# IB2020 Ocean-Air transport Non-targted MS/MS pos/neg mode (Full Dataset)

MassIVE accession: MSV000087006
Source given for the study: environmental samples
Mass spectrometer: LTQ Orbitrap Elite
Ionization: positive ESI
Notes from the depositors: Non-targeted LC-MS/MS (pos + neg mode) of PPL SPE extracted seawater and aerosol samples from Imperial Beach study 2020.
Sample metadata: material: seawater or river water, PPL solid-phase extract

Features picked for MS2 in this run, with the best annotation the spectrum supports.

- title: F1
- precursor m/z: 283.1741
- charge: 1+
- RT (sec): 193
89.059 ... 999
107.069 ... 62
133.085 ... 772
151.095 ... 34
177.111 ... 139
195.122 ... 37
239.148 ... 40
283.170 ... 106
Hexaethylene glycol, C12H26O7, [M+H]+, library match (level 2). SMILES OCCOCCOCCOCCOCCOCCO. Class: Organic oxygen compounds / Organooxygen compounds.
Annotated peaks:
- 283.170 = precursor
- 239.148 = C10H23O6+
- 195.122 = C8H19O5+
- 177.111 = C8H17O4+
- 151.095 = C6H15O4+
- 133.085 = C6H13O3+
- 89.059 = C4H9O2+

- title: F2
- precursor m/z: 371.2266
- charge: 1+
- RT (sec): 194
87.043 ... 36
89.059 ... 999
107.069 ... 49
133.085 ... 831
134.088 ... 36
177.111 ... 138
Ion formula C16H35O9+; adduct and structure open. Likely class: Organooxygen compounds.
Annotated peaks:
- 177.111 = C8H17O4+
- 133.085 = C6H13O3+
- 107.069 = C4H11O3+
- 89.059 = C4H9O2+

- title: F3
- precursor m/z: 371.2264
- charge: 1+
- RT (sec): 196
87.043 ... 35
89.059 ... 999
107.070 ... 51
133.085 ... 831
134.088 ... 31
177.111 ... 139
Ion formula C16H35O9+; adduct and structure open. Likely class: Organooxygen compounds.
Annotated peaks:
- 177.111 = C8H17O4+
- 133.085 = C6H13O3+
- 107.070 = C4H11O3+
- 89.059 = C4H9O2+

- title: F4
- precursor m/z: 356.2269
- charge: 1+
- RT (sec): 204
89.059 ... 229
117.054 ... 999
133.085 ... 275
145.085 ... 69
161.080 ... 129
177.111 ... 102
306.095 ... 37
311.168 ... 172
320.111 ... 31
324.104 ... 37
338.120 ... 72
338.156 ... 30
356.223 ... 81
Likely formula C15H30O8 ([M+NH4]+, ion C15H34NO8+).
Annotated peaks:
- 356.223 = precursor
- 311.168 = C13H27O8+
- 177.111 = C8H17O4+
- 161.080 = C7H13O4+
- 145.085 = C7H13O3+
- 133.085 = C6H13O3+
- 117.054 = C5H9O3+
- 89.059 = C4H9O2+
Possible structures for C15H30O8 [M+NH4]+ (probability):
- CCOCCOCCOCCOCCOCCOCC(=O)OC, p=0.30
- CCOC(=O)CCOCCOCCOCCOCCOCCO, p=0.04
- none of these, p=0.66

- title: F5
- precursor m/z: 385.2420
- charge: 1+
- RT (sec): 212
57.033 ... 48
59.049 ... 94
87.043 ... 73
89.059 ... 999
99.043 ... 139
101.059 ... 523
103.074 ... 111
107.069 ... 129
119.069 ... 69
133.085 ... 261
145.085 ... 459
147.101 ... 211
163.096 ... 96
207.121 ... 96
Likely formula C17H36O9 ([M+H]+, ion C17H37O9+). Likely class: Glycerolipids.
Annotated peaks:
- 207.121 = C9H19O5+
- 163.096 = C7H15O4+
- 147.101 = C7H15O3+
- 145.085 = C7H13O3+
- 133.085 = C6H13O3+
- 119.069 = C5H11O3+
- 107.069 = C4H11O3+
- 103.074 = C5H11O2+
- 101.059 = C5H9O2+
- 99.043 = C5H7O2+
- 89.059 = C4H9O2+
- 87.043 = C4H7O2+
- 59.049 = C3H7O+
- 57.033 = C3H5O+

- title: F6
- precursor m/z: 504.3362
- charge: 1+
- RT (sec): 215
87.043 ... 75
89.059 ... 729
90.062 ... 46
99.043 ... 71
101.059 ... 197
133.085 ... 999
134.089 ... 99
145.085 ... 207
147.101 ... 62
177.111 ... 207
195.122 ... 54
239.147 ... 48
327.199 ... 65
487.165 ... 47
Likely formula C22H46O11 ([M+NH4]+, ion C22H50NO11+). Likely class: Organooxygen compounds.
Annotated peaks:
- 327.199 = C14H31O8+
- 239.147 = C10H23O6+
- 195.122 = C8H19O5+
- 177.111 = C8H17O4+
- 147.101 = C7H15O3+
- 145.085 = C7H13O3+
- 133.085 = C6H13O3+
- 101.059 = C5H9O2+
- 99.043 = C5H7O2+
- 89.059 = C4H9O2+
- 87.043 = C4H7O2+
Possible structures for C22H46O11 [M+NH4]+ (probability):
- CCOCCOCCOCCOCCOCCOCCOCCOCCOCCOCCO, p=0.51
- OCCOCCOCCOCCOCCCCOCCOCCOCCOCCOCCO, p=0.09
- none of these, p=0.40

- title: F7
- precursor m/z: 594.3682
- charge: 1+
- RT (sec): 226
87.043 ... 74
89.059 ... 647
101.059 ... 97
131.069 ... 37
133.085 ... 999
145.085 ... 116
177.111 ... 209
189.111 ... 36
Likely formula C25H52O14 ([M+NH4]+, ion C25H56NO14+). Likely class: Glycerolipids.
Annotated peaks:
- 177.111 = C8H17O4+
- 145.085 = C7H13O3+
- 133.085 = C6H13O3+
- 101.059 = C5H9O2+
- 89.059 = C4H9O2+
- 87.043 = C4H7O2+
Possible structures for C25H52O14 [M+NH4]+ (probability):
- OCCOCCOCCOCCOCCOCCOCC(O)COCCOCCOCCOCCOCCO (in silico), p=0.07
- OCCOCCOCCOCCOCCOCCOCCOCCOCCOCCOCCOCC(O)CO (in silico), p=0.05
- COC(O)COCCOCCOCCOCCOCCOCCOCCOCCOCCOCCOCCO, p=0.04
- OCCOCCOCCOCCOCCOCCOCCOCC(O)COCCOCCOCCOCCO (in silico), p=0.03
- none of these, p=0.81

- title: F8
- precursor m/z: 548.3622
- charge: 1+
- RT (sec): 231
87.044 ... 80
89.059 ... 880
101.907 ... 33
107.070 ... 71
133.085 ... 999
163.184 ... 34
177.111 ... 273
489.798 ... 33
Likely formula C24H50O12 ([M+NH4]+, ion C24H54NO12+). Likely class: Organooxygen compounds.
Annotated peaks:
- 177.111 = C8H17O4+
- 133.085 = C6H13O3+
- 107.070 = C4H11O3+
- 89.059 = C4H9O2+
- 87.044 = C4H7O2+
Possible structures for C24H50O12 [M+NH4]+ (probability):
- CCOCCOCCOCCOCCOCCOCCOCCOCCOCCOCCOCCO (in silico), p=0.13
- none of these, p=0.87

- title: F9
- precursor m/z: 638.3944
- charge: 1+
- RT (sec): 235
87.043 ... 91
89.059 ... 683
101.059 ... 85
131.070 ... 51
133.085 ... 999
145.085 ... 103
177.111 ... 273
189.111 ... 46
Likely formula C27H56O15 ([M+NH4]+, ion C27H60NO15+). Likely class: Glycerolipids.
Annotated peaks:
- 189.111 = C9H17O4+
- 177.111 = C8H17O4+
- 145.085 = C7H13O3+
- 133.085 = C6H13O3+
- 131.070 = C6H11O3+
- 101.059 = C5H9O2+
- 89.059 = C4H9O2+
- 87.043 = C4H7O2+
Possible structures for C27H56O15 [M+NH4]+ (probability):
- OCCOCCOCCOCCOCCOCCOCCOCCOCCOCCOCCOCOCCOCCO, p=0.11
- OCCOCCOCCOCCOCCOCCOCC(O)COCCOCCOCCOCCOCCOCCO (in silico), p=0.10
- none of these, p=0.79

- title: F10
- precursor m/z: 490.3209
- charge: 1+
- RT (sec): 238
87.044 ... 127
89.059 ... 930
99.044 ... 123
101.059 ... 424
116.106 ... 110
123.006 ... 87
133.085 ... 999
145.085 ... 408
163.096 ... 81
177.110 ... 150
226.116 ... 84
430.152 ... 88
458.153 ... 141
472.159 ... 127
Likely formula C21H44O11 ([M+NH4]+, ion C21H48NO11+).
Annotated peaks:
- 177.110 = C8H17O4+
- 163.096 = C7H15O4+
- 145.085 = C7H13O3+
- 133.085 = C6H13O3+
- 101.059 = C5H9O2+
- 99.044 = C5H7O2+
- 89.059 = C4H9O2+
- 87.044 = C4H7O2+
Possible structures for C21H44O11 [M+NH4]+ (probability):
- COCCOCCOCCOCCOCCOCCOCCOCCOCCOCCO, p=0.09
- CC(O)COCCOCCOCCOCCOCCOCCOCCOCCOCCO, p=0.04
- none of these, p=0.87

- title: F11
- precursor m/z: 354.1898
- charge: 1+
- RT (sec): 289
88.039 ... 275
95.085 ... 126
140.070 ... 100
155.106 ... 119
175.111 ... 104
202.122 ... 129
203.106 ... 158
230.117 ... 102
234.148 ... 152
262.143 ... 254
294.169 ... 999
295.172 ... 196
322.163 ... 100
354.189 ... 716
Likely formula C18H27NO6 ([M+H]+, ion C18H28NO6+).
Annotated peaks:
- 354.189 = precursor
- 322.163 = C17H24NO5+
- 294.169 = C16H24NO4+
- 262.143 = C15H20NO3+
- 234.148 = C14H20NO2+
- 203.106 = C13H15O2+
- 202.122 = C13H16NO+
- 175.111 = C12H15O+
- 155.106 = C9H15O2+
- 140.070 = C7H10NO2+
- 95.085 = C7H11+
- 88.039 = C3H6NO2+
Possible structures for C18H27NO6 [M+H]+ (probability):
- COC(=O)CC1C(C(C)=CC=CC(C)C(=O)OC)CNC1C(=O)OC (in silico), p=0.14
- none of these, p=0.86

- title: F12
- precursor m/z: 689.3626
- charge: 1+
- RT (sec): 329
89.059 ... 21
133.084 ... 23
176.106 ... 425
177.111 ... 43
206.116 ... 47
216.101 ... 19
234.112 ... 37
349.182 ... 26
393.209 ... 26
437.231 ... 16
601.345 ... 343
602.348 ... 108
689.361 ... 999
No annotation.

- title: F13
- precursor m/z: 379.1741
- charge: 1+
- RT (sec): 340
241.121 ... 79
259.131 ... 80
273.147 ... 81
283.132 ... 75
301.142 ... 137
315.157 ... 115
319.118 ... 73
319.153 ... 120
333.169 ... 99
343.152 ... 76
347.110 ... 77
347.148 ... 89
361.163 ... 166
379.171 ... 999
Likely formula C20H26O7 ([M+H]+, ion C20H27O7+).
Annotated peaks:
- 379.171 = precursor
- 361.163 = C20H25O6+
- 347.148 = C19H23O6+
- 343.152 = C20H23O5+
- 333.169 = C19H25O5+
- 315.157 = C19H23O4+
- 301.142 = C18H21O4+
- 283.132 = C18H19O3+
- 273.147 = C17H21O3+
- 259.131 = C16H19O3+
- 241.121 = C16H17O2+

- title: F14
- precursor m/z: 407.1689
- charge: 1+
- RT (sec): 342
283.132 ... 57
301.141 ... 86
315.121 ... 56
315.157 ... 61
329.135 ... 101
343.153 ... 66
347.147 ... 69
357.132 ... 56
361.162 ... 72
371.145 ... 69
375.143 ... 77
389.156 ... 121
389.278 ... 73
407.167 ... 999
Likely formula C21H26O8 ([M+H]+, ion C21H27O8+).
Annotated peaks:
- 407.167 = precursor
- 389.156 = C21H25O7+
- 375.143 = C20H23O7+
- 361.162 = C20H25O6+
- 357.132 = C20H21O6+
- 347.147 = C19H23O6+
- 343.153 = C20H23O5+
- 329.135 = C19H21O5+
- 315.157 = C19H23O4+
- 315.121 = C18H19O5+
- 301.141 = C18H21O4+

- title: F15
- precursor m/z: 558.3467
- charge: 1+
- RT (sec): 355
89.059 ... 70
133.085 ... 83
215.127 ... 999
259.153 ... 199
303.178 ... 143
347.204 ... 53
Likely formula C25H48O12 ([M+NH4]+, ion C25H52NO12+).
Annotated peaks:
- 303.178 = C15H27O6+
- 259.153 = C13H23O5+
- 215.127 = C11H19O4+
- 133.085 = C6H13O3+
- 89.059 = C4H9O2+
Possible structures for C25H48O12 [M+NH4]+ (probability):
- O=C(O)CCCCCCCC(=O)OCCOCCOCCOCCOCCOCCOCCOCCO (in silico), p=0.13
- O=C(CCCCCCCC(=O)OCCOCCOCCOCCO)OCCOCCOCCOCCO (in silico), p=0.09
- none of these, p=0.78

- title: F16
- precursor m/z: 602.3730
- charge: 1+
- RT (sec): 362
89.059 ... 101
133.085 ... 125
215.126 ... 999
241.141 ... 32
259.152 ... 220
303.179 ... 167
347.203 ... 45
Likely formula C27H52O13 ([M+NH4]+, ion C27H56NO13+).
Annotated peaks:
- 303.179 = C15H27O6+
- 259.152 = C13H23O5+
- 215.126 = C11H19O4+
- 133.085 = C6H13O3+
- 89.059 = C4H9O2+
Possible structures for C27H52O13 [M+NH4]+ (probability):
- O=C(O)CCCCCCCC(=O)OCCOCCOCCOCCOCCOCCOCCOCCOCCO (in silico), p=0.15
- O=C(CCCCCCCC(=O)OCCOCCOCCOCCOCCO)OCCOCCOCCOCCO (in silico), p=0.07
- none of these, p=0.78

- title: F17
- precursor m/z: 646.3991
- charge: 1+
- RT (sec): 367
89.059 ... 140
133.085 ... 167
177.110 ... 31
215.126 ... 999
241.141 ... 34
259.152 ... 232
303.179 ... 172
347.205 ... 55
Likely formula C29H56O14 ([M+NH4]+, ion C29H60NO14+).
Annotated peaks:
- 347.205 = C17H31O7+
- 303.179 = C15H27O6+
- 259.152 = C13H23O5+
- 215.126 = C11H19O4+
- 133.085 = C6H13O3+
- 89.059 = C4H9O2+
Possible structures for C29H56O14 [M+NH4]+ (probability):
- O=C(O)CCCCCCCC(=O)OCCOCCOCCOCCOCCOCCOCCOCCOCCOCCO (in silico), p=0.16
- none of these, p=0.84

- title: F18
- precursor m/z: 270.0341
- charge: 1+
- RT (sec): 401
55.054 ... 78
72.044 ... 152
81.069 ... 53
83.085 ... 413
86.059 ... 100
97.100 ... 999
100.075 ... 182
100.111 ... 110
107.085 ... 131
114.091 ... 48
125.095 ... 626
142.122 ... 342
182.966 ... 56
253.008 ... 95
Unknown.

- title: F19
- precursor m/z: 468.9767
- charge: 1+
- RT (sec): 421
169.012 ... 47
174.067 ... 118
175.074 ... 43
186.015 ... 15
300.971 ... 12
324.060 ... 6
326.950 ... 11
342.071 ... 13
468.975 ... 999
No confident match or formula.

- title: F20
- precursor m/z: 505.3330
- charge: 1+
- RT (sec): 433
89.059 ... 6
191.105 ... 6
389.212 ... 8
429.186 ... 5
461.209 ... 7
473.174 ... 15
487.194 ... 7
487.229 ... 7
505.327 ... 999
No confident match or formula.

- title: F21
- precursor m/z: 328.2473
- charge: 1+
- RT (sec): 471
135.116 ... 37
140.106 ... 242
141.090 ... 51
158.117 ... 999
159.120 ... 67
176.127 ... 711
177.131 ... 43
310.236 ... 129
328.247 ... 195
[M+H]+ of C18H33NO4; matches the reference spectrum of CC(C)CC1NC(=O)CCCCCCCC(C)OC(=O)CC1O.
Annotated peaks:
- 328.247 = precursor
- 310.236 = C18H32NO3+
- 176.127 = C8H18NO3+
- 158.117 = C8H16NO2+
- 140.106 = C8H14NO+
- 135.116 = C10H15+

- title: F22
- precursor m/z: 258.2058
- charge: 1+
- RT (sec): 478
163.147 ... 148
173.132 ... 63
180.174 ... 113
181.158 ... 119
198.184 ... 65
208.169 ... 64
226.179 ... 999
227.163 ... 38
Likely formula C14H27NO3 ([M+H]+, ion C14H28NO3+). Likely class: Fatty Acyls.
Annotated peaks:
- 226.179 = C13H24NO2+
- 208.169 = C13H22NO+
- 198.184 = C12H24NO+
- 181.158 = C12H21O+
- 180.174 = C12H22N+
- 173.132 = C13H17+
- 163.147 = C12H19+
Possible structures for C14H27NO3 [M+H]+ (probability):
- COC(=O)CCCCCCCCCCCC(N)=O (in silico), p=0.09
- 14-amino-14-oxotetradecanoic acid, NC(=O)CCCCCCCCCCCCC(=O)O (in silico), p=0.03
- none of these, p=0.88

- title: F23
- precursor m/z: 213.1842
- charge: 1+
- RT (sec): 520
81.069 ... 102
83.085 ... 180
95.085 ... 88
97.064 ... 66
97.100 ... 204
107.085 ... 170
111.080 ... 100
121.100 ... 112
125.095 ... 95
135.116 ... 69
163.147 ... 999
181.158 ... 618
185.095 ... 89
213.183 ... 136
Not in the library, but it fragments like FA 15:1 methyl ester offset by -42.0470 = -C3H6. 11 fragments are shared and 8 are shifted. That gives C13H24O2 ([M+H]+). Reads as C3H6 fewer (shorter chain). Treat the relationship as a lead only.
Annotated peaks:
- 213.183 = precursor
- 181.158 = C12H21O+
- 163.147 = C12H19+
- 135.116 = C10H15+
- 125.095 = C8H13O+
- 111.080 = C7H11O+
- 107.085 = C8H11+
- 97.100 = C7H13+
- 97.064 = C6H9O+
- 95.085 = C7H11+
- 83.085 = C6H11+
- 81.069 = C6H9+

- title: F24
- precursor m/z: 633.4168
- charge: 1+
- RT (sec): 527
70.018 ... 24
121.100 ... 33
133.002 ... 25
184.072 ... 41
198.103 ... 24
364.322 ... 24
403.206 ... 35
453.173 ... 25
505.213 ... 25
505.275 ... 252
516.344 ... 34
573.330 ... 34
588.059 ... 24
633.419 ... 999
No annotation.

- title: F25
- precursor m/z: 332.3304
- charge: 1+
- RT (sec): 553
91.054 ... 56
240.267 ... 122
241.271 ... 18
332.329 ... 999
[M]+ of C23H42N: Benzyl-dimethyl-tetradecylammonium, CCCCCCCCCCCCCC[N+](C)(C)Cc1ccccc1, or an isomer much like it. Likely class: Benzene and substituted derivatives.
Annotated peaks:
- 332.329 = precursor
- 240.267 = C16H34N+
- 91.054 = C7H7+
Possible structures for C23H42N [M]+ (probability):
- Benzyl-dimethyl-tetradecylammonium, CCCCCCCCCCCCCC[N+](C)(C)Cc1ccccc1, p=0.97
- none of these, p=0.03

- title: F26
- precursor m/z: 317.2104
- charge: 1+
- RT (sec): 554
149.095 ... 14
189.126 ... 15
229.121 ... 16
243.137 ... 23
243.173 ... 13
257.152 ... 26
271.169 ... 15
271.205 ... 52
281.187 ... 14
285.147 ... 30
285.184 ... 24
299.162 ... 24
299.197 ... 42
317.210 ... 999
Ion formula C20H29O3+; adduct and structure open.
Annotated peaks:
- 317.210 = precursor
- 285.184 = C19H25O2+
- 281.187 = C20H25O+
- 271.205 = C19H27O+
- 271.169 = C18H23O2+
- 257.152 = C17H21O2+
- 243.173 = C17H23O+
- 243.137 = C16H19O2+
- 229.121 = C15H17O2+
- 189.126 = C13H17O+
- 149.095 = C10H13O+

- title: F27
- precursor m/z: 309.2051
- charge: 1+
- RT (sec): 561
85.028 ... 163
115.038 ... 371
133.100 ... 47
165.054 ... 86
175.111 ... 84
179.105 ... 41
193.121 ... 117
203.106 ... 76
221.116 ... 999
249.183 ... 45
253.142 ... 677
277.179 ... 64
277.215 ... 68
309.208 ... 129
Ion formula C18H29O4+; adduct and structure open.
Annotated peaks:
- 277.179 = C17H25O3+
- 253.142 = C14H21O4+
- 249.183 = C16H25O2+
- 221.116 = C13H17O3+
- 193.121 = C12H17O2+
- 179.105 = C11H15O2+
- 175.111 = C12H15O+
- 165.054 = C9H9O3+
- 133.100 = C10H13+
- 115.038 = C5H7O3+
- 85.028 = C4H5O2+

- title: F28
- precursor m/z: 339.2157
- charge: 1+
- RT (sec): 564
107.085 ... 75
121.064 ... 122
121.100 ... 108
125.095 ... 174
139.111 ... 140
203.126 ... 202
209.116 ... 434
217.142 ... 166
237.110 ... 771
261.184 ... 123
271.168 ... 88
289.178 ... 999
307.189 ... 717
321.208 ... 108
Ion formula C19H31O5+; adduct and structure open.
Annotated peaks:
- 307.189 = C18H27O4+
- 289.178 = C18H25O3+
- 271.168 = C18H23O2+
- 261.184 = C17H25O2+
- 237.110 = C13H17O4+
- 217.142 = C11H21O4+
- 209.116 = C12H17O3+
- 203.126 = C10H19O4+
- 139.111 = C9H15O+
- 125.095 = C8H13O+
- 121.100 = C9H13+
- 121.064 = C8H9O+
- 107.085 = C8H11+

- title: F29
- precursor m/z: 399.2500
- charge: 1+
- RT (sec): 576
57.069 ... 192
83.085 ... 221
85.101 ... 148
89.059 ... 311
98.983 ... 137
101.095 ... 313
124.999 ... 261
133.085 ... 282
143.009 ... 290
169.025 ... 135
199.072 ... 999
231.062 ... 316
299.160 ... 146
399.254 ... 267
[M+H]+ of C18H39O7P. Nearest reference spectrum Tri(butoxyethyl)phosphate, C(CCC)OCCOP(=O)(OCCOCCCC)OCCOCCCC; the fit is partial, so an isomer is as likely. Belongs to Organic acids and derivatives > Organic phosphoric acids and derivatives.
Annotated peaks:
- 299.160 = C12H28O6P+
- 199.072 = C6H16O5P+
- 143.009 = C2H8O5P+
- 124.999 = C2H6O4P+
- 101.095 = C6H13O+
- 98.983 = H4O4P+
- 83.085 = C6H11+
- 57.069 = C4H9+

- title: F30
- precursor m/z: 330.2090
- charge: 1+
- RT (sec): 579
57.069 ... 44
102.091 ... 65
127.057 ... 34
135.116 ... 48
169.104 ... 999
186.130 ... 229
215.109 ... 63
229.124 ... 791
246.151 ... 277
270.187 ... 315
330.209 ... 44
Likely formula C17H31NO3S ([M+H]+, ion C17H32NO3S+). Likely class: Carboxylic acids and derivatives.
Annotated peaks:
- 330.209 = precursor
- 270.187 = C15H28NOS+
- 246.151 = C12H24NO2S+
- 229.124 = C12H21O2S+
- 215.109 = C11H19O2S+
- 186.130 = C10H20NS+
- 169.104 = C10H17S+
- 135.116 = C10H15+
- 102.091 = C5H12NO+
- 57.069 = C4H9+

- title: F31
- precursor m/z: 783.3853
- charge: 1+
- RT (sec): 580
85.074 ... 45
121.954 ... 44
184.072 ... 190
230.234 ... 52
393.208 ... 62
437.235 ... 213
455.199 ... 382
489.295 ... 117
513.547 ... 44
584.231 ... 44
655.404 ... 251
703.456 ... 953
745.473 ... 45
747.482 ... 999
Unassigned.

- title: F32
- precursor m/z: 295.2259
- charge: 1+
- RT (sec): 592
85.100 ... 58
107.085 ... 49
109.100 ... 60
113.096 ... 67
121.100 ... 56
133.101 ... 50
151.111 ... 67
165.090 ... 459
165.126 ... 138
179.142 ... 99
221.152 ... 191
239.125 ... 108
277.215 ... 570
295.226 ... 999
Ion formula C18H31O3+; adduct and structure open.
Annotated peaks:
- 295.226 = precursor
- 277.215 = C18H29O2+
- 221.152 = C14H21O2+
- 179.142 = C12H19O+
- 165.126 = C11H17O+
- 165.090 = C10H13O2+
- 151.111 = C10H15O+
- 133.101 = C10H13+
- 121.100 = C9H13+
- 113.096 = C7H13O+
- 109.100 = C8H13+
- 107.085 = C8H11+
- 85.100 = C6H13+

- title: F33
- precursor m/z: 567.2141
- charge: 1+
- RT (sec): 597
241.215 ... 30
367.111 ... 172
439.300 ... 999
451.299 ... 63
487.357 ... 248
Not annotated.
